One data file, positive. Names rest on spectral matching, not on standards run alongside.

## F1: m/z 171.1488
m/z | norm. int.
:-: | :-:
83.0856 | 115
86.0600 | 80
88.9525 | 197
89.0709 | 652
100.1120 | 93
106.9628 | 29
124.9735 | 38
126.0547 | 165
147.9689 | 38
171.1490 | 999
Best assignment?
C9H19N2O+; most likely C9H18N2O as [M+H]+. No structure assigned. (p = 0.94). RT = 4.1 min.
Peak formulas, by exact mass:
171.1490 = precursor
100.1120 = C6H14N+ (C3H5NO lost)
89.0709 = C3H9N2O+ (C6H10 lost)
86.0600 = C4H8NO+ (C5H11N lost)
83.0856 = C6H11+ (C3H8N2O lost)
Candidates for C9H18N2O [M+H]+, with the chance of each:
0.14 2-amino-N-cyclohexylpropanamide, CC(N)C(=O)NC1CCCCC1
0.06 1-Cyclohexyl-3-ethylurea, CCNC(=O)NC1CCCCC1
0.80 none of these

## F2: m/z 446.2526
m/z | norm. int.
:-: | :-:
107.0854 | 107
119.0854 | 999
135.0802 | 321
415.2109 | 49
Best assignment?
The ion is C25H36NO6+. (p = 1.00). RT = 4.4 min.
Peak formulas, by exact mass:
415.2109 = C24H31O6+ (CH5N lost)
135.0802 = C9H11O+
119.0854 = C9H11+
107.0854 = C8H11+

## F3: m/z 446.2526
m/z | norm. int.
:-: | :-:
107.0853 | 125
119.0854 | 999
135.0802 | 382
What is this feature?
The ion is C25H36NO6+. (p = 1.00). RT = 4.3 min.
Peak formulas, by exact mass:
135.0802 = C9H11O+
119.0854 = C9H11+
107.0853 = C8H11+

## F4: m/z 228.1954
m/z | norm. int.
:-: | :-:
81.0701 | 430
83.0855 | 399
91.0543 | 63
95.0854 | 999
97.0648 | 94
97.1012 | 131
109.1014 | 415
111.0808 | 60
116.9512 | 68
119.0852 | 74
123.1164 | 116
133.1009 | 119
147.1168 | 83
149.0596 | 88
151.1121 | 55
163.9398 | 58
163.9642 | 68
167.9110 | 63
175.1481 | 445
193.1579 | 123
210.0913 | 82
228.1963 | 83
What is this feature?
The ion is C13H26NO2+. Likely class: Fatty Acyls. (p = 1.00). RT = 3.8 min.
Peak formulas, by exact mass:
228.1963 = precursor
193.1579 = C13H21O+ (H2O + NH3 lost)
175.1481 = C13H19+ (2 H2O + NH3 lost)
151.1121 = C10H15O+ (C3H11NO lost)
147.1168 = C11H15+ (C2H11NO2 lost)
133.1009 = C10H13+ (C3H13NO2 lost)
123.1164 = C9H15+ (C4H11NO2 lost)
119.0852 = C9H11+ (C4H15NO2 lost)
111.0808 = C7H11O+ (C6H15NO lost)
109.1014 = C8H13+ (C5H13NO2 lost)
97.1012 = C7H13+ (C6H13NO2 lost)
97.0648 = C6H9O+ (C7H17NO lost)
95.0854 = C7H11+ (C6H15NO2 lost)
91.0543 = C7H7+ (C6H19NO2 lost)
83.0855 = C6H11+ (C7H15NO2 lost)
81.0701 = C6H9+ (C7H17NO2 lost)

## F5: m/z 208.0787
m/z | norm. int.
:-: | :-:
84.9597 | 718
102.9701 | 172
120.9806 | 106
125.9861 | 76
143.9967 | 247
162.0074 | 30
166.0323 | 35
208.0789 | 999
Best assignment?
Unassigned. RT = 3.8 min

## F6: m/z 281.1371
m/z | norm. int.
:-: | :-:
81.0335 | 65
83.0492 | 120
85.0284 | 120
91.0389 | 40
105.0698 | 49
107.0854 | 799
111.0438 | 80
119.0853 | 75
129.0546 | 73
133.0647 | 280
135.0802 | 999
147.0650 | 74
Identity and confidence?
The ion is C15H21O5+. (p = 0.99). RT = 4.6 min.
Peak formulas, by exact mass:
147.0650 = C6H11O4+ (C9H10O lost)
135.0802 = C9H11O+ (C6H10O4 lost)
133.0647 = C9H9O+ (C6H12O4 lost)
129.0546 = C6H9O3+ (C9H12O2 lost)
119.0853 = C9H11+ (C6H10O5 lost)
111.0438 = C6H7O2+ (C9H14O3 lost)
107.0854 = C8H11+ (C7H10O5 lost)
105.0698 = C8H9+ (C7H12O5 lost)
91.0389 = C3H7O3+ (C12H14O2 lost)
85.0284 = C4H5O2+ (C11H16O3 lost)
83.0492 = C5H7O+ (C10H14O4 lost)
81.0335 = C5H5O+

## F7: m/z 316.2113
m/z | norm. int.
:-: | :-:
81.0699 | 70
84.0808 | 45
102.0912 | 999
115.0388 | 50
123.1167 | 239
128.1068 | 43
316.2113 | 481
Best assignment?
C16H30NO5+; most likely C16H29NO5 as [M+H]+. No structure assigned. Likely class: Fatty Acyls. (p = 0.91). RT = 1.7 min.
Peak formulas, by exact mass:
316.2113 = precursor
128.1068 = C7H14NO+ (C9H16O4 lost)
123.1167 = C9H15+ (C7H15NO5 lost)
115.0388 = C5H7O3+
102.0912 = C5H12NO+
84.0808 = C5H10N+
81.0699 = C6H9+
Candidates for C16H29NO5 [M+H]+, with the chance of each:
0.11 COC(=O)CCC(=O)OCCN1C(C)(C)CC(O)CC1(C)C
0.03 CC1(C)CC(OC(=O)CCCC(=O)O)CC(C)(C)N1CCO (in silico)
0.03 COC(=O)CCC(=O)OC1CC(C)(C)N(CCO)C(C)(C)C1 (in silico)
0.83 none of these

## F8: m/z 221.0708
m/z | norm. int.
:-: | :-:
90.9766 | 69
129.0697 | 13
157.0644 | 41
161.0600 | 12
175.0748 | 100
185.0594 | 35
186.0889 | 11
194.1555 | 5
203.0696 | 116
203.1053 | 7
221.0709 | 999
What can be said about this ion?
Unknown. RT = 2.5 min

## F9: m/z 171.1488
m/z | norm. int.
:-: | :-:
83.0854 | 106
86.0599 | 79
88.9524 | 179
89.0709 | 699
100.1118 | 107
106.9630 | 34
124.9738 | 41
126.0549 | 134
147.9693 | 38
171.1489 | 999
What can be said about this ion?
C9H19N2O+; most likely C9H18N2O as [M+H]+. No structure assigned. (p = 0.94). RT = 4.3 min.
Peak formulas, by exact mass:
171.1489 = precursor
100.1118 = C6H14N+ (C3H5NO lost)
89.0709 = C3H9N2O+ (C6H10 lost)
86.0599 = C4H8NO+ (C5H11N lost)
83.0854 = C6H11+ (C3H8N2O lost)
Candidates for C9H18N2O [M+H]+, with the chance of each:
0.14 2-amino-N-cyclohexylpropanamide, CC(N)C(=O)NC1CCCCC1
0.06 1-Cyclohexyl-3-ethylurea, CCNC(=O)NC1CCCCC1
0.80 none of these

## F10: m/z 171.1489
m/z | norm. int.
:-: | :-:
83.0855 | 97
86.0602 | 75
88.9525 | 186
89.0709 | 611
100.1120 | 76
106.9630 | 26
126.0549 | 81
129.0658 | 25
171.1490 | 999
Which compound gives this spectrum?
C9H19N2O+; most likely C9H18N2O as [M+H]+. No structure assigned. (p = 0.94). RT = 4.0 min.
Peak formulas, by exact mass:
171.1490 = precursor
100.1120 = C6H14N+ (C3H5NO lost)
89.0709 = C3H9N2O+ (C6H10 lost)
86.0602 = C4H8NO+ (C5H11N lost)
83.0855 = C6H11+ (C3H8N2O lost)
Candidates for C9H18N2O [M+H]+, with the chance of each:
0.14 2-amino-N-cyclohexylpropanamide, CC(N)C(=O)NC1CCCCC1
0.06 1-Cyclohexyl-3-ethylurea, CCNC(=O)NC1CCCCC1
0.80 none of these

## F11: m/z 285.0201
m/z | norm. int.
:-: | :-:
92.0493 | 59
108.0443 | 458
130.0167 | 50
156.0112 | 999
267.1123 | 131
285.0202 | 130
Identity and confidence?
[M+H]+, C10H9ClN4O2S, c1(Cl)ccc(NS(=O)(=O)c2ccc(N)cc2)nn1, Sulfachloropyridazine [level 2] A positional isomer or stereoisomer could give the same spectrum. RT = 2.4 min.
Peak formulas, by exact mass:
285.0202 = precursor
156.0112 = C6H6NO2S+ from *S(=O)(=O)c1ccc(N)cc1
130.0167 = C4H5ClN3+ from *Nc1ccc(Cl)nn1
108.0443 = C6H6NO+ (C4H4ClN3OS lost)
92.0493 = C6H6N+ from *c1ccc(N)cc1

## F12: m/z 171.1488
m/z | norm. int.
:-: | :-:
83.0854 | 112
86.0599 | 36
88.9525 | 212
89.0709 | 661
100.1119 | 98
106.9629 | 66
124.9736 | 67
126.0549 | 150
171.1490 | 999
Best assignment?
C9H19N2O+; most likely C9H18N2O as [M+H]+. No structure assigned. (p = 0.95). RT = 3.9 min.
Peak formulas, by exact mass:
171.1490 = precursor
100.1119 = C6H14N+ (C3H5NO lost)
89.0709 = C3H9N2O+ (C6H10 lost)
86.0599 = C4H8NO+ (C5H11N lost)
83.0854 = C6H11+ (C3H8N2O lost)
Candidates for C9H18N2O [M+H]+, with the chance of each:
0.14 2-amino-N-cyclohexylpropanamide, CC(N)C(=O)NC1CCCCC1
0.06 1-Cyclohexyl-3-ethylurea, CCNC(=O)NC1CCCCC1
0.80 none of these

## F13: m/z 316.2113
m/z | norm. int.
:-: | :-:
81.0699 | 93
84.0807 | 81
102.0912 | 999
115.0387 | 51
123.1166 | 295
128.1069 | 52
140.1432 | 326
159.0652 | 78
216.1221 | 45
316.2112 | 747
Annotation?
C16H30NO5+; most likely C16H29NO5 as [M+H]+. No structure assigned. (p = 0.99). RT = 2.0 min.
Peak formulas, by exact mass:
316.2112 = precursor
216.1221 = C10H18NO4+ (C6H12O lost)
159.0652 = C7H11O4+ (C9H19NO lost)
140.1432 = C9H18N+ (C7H12O5 lost)
128.1069 = C7H14NO+ (C9H16O4 lost)
123.1166 = C9H15+ (C7H15NO5 lost)
115.0387 = C5H7O3+
102.0912 = C5H12NO+
84.0807 = C5H10N+
81.0699 = C6H9+
Candidates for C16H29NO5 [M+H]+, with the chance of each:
0.50 COC(=O)CCC(=O)OCCN1C(C)(C)CC(O)CC1(C)C
0.06 C=C(CC(=O)OC)OOCCN1C(C)(C)CC(O)CC1(C)C
0.44 none of these

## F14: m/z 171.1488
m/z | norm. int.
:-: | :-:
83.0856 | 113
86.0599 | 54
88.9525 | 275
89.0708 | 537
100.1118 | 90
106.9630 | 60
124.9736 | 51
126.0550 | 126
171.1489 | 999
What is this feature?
C9H19N2O+; most likely C9H18N2O as [M+H]+. No structure assigned. (p = 0.95). RT = 3.7 min.
Peak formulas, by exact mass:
171.1489 = precursor
100.1118 = C6H14N+ (C3H5NO lost)
89.0708 = C3H9N2O+ (C6H10 lost)
86.0599 = C4H8NO+ (C5H11N lost)
83.0856 = C6H11+ (C3H8N2O lost)
Candidates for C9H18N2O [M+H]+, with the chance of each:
0.14 2-amino-N-cyclohexylpropanamide, CC(N)C(=O)NC1CCCCC1
0.06 1-Cyclohexyl-3-ethylurea, CCNC(=O)NC1CCCCC1
0.80 none of these

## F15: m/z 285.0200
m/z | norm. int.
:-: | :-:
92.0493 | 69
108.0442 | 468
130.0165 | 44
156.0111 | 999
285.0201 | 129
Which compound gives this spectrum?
Level 2: Sulfachloropyridazine | C10H9ClN4O2S | [M+H]+ | Nc1ccc(S(=O)(=O)Nc2ccc(Cl)nn2)cc1 Isomers are not excluded. (Benzenoids / Benzene and substituted derivatives). RT = 2.2 min.
Peak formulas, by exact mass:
285.0201 = precursor
156.0111 = C6H6NO2S+ from *S(=O)(=O)c1ccc(N)cc1
130.0165 = C4H5ClN3+ from *Nc1ccc(Cl)nn1
108.0442 = C6H6NO+ (C4H4ClN3OS lost)
92.0493 = C6H6N+ from *c1ccc(N)cc1

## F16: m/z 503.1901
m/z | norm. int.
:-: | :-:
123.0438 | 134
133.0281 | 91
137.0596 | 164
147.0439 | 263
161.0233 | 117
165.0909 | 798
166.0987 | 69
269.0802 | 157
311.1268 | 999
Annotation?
Tentative composition C26H31O10+. (p = 0.51). RT = 3.1 min.
Peak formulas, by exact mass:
311.1268 = C19H19O4+ (C7H12O6 lost)
269.0802 = C16H13O4+
165.0909 = C10H13O2+
161.0233 = C9H5O3+
147.0439 = C9H7O2+
137.0596 = C8H9O2+
133.0281 = C8H5O2+
123.0438 = C7H7O2+

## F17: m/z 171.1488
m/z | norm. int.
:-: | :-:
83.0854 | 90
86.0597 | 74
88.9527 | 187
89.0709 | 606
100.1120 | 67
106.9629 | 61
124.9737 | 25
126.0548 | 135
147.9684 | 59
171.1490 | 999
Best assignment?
C9H19N2O+; most likely C9H18N2O as [M+H]+. No structure assigned. (p = 0.95). RT = 4.3 min.
Peak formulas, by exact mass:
171.1490 = precursor
100.1120 = C6H14N+ (C3H5NO lost)
89.0709 = C3H9N2O+ (C6H10 lost)
86.0597 = C4H8NO+ (C5H11N lost)
83.0854 = C6H11+ (C3H8N2O lost)
Candidates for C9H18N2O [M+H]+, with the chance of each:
0.14 2-amino-N-cyclohexylpropanamide, CC(N)C(=O)NC1CCCCC1
0.06 1-Cyclohexyl-3-ethylurea, CCNC(=O)NC1CCCCC1
0.80 none of these

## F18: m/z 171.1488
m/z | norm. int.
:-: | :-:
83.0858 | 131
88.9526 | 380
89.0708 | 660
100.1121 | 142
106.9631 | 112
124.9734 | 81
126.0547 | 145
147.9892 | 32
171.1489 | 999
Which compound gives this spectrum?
C9H19N2O+; most likely C9H18N2O as [M+H]+. No structure assigned. (p = 0.95). RT = 3.6 min.
Peak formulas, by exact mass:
171.1489 = precursor
100.1121 = C6H14N+ (C3H5NO lost)
89.0708 = C3H9N2O+ (C6H10 lost)
83.0858 = C6H11+ (C3H8N2O lost)
Candidates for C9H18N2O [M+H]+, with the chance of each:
0.14 2-amino-N-cyclohexylpropanamide, CC(N)C(=O)NC1CCCCC1
0.06 1-Cyclohexyl-3-ethylurea, CCNC(=O)NC1CCCCC1
0.80 none of these

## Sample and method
Source: Homo sapiens
Instrument: Q Exactive
Preparation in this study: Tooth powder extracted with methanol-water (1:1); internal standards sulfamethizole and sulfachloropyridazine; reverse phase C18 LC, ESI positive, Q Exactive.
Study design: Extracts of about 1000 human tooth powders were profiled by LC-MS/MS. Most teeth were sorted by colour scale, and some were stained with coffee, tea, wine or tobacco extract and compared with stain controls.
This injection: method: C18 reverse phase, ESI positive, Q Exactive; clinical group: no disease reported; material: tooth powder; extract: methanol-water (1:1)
Dataset: phase2 1000 teeth
